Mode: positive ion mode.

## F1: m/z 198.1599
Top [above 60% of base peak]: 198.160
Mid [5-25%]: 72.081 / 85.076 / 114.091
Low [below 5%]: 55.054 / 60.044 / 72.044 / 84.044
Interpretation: The ion is C10H20N3O+. Estimated probability 0.99.
Annotated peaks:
m/z 55.054 C4H7+
m/z 60.044 C2H6NO+
m/z 72.044 C3H6NO+
m/z 72.081 C4H10N+
m/z 84.044 C4H6NO+
m/z 85.076 C4H9N2+
m/z 114.091 C6H12NO+ (loss of C4H8N2)
m/z 198.160 C10H20N3O+ (precursor)

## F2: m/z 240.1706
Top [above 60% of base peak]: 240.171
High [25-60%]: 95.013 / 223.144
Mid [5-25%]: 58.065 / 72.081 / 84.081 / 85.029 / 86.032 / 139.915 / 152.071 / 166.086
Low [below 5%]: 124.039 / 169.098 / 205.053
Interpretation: Ion C12H22N3O2+, likely [M+H]+ of C12H21N3O2; structure open. Class: Furans. Estimated probability 0.99.
Annotated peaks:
m/z 58.065 C3H8N+
m/z 72.081 C4H10N+
m/z 84.081 C5H10N+
m/z 85.029 C4H5O2+
m/z 95.013 C5H3O2+
m/z 124.039 C6H6NO2+
m/z 152.071 C8H10NO2+ (loss of C4H12N2)
m/z 166.086 C9H12NO2+ (loss of C3H10N2)
m/z 169.098 C8H13N2O2+ (loss of C4H9N)
m/z 223.144 C12H19N2O2+ (loss of NH3)
m/z 240.171 C12H22N3O2+ (precursor)
Structure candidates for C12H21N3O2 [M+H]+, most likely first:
NCCCNCCCCNC(=O)c1ccco1 (in silico): 14%
NCCCCNCCCNC(=O)c1ccco1 (in silico): 7%
not listed: 79%

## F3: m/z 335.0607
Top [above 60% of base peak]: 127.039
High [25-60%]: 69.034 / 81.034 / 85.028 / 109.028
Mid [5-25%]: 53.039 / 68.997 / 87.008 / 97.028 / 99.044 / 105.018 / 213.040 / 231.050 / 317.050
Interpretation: Tentative composition C12H15O11+. Estimated probability 0.75.
Annotated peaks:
m/z 53.039 C4H5+
m/z 68.997 C3HO2+
m/z 69.034 C4H5O+
m/z 81.034 C5H5O+
m/z 85.028 C4H5O2+
m/z 87.008 C3H3O3+
m/z 97.028 C5H5O2+
m/z 99.044 C5H7O2+
m/z 105.018 C3H5O4+
m/z 109.028 C6H5O2+
m/z 127.039 C6H7O3+
m/z 213.040 C9H9O6+
m/z 231.050 C9H11O7+
m/z 317.050 C12H13O10+ (loss of H2O)

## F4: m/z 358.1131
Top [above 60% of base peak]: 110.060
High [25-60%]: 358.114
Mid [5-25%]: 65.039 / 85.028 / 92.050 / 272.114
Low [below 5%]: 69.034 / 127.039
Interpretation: The ion is C15H20NO9+. Class: Organooxygen compounds. Estimated probability 1.00.
Annotated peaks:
m/z 65.039 C5H5+
m/z 69.034 C4H5O+
m/z 85.028 C4H5O2+
m/z 92.050 C6H6N+
m/z 110.060 C6H8NO+
m/z 127.039 C6H7O3+
m/z 358.114 C15H20NO9+ (precursor)

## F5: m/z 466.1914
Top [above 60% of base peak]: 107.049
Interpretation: Ion C19H32NO12+, likely [M+NH4]+ of C19H28O12; structure open. Class: Organooxygen compounds. Estimated probability 0.99.
Annotated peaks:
m/z 107.049 C7H7O+

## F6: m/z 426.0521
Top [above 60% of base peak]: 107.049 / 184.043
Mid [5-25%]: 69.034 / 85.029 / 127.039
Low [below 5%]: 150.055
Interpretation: The ion is C14H20NO10S2+. Class: Organooxygen compounds. Estimated probability 0.94.
Annotated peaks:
m/z 69.034 C4H5O+
m/z 85.029 C4H5O2+
m/z 107.049 C7H7O+
m/z 127.039 C6H7O3+
m/z 150.055 C8H8NO2+
m/z 184.043 C8H10NO2S+

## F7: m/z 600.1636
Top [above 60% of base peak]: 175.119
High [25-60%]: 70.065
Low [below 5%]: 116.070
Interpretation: Unassigned.

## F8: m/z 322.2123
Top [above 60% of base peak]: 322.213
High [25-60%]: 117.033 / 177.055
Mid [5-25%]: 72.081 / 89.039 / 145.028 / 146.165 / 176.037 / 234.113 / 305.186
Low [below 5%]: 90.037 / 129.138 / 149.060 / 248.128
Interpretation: Ion C17H28N3O3+, likely [M+H]+ of C17H27N3O3; structure open. Estimated probability 0.91.
Annotated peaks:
m/z 72.081 C4H10N+
m/z 89.039 C7H5+
m/z 117.033 C8H5O+
m/z 129.138 C7H17N2+
m/z 145.028 C9H5O2+
m/z 146.165 C7H20N3+
m/z 149.060 C9H9O2+
m/z 177.055 C10H9O3+
m/z 234.113 C13H16NO3+ (loss of C4H12N2)
m/z 248.128 C14H18NO3+ (loss of C3H10N2)
m/z 305.186 C17H25N2O3+ (loss of NH3)
m/z 322.213 C17H28N3O3+ (precursor)
Structure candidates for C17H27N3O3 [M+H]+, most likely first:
COc1cc(C=CC(=O)NCCCNCCCCN)ccc1O (in silico): 18%
COc1cc(C=CC(=O)NCCCCNCCCN)ccc1O: 16%
not listed: 66%
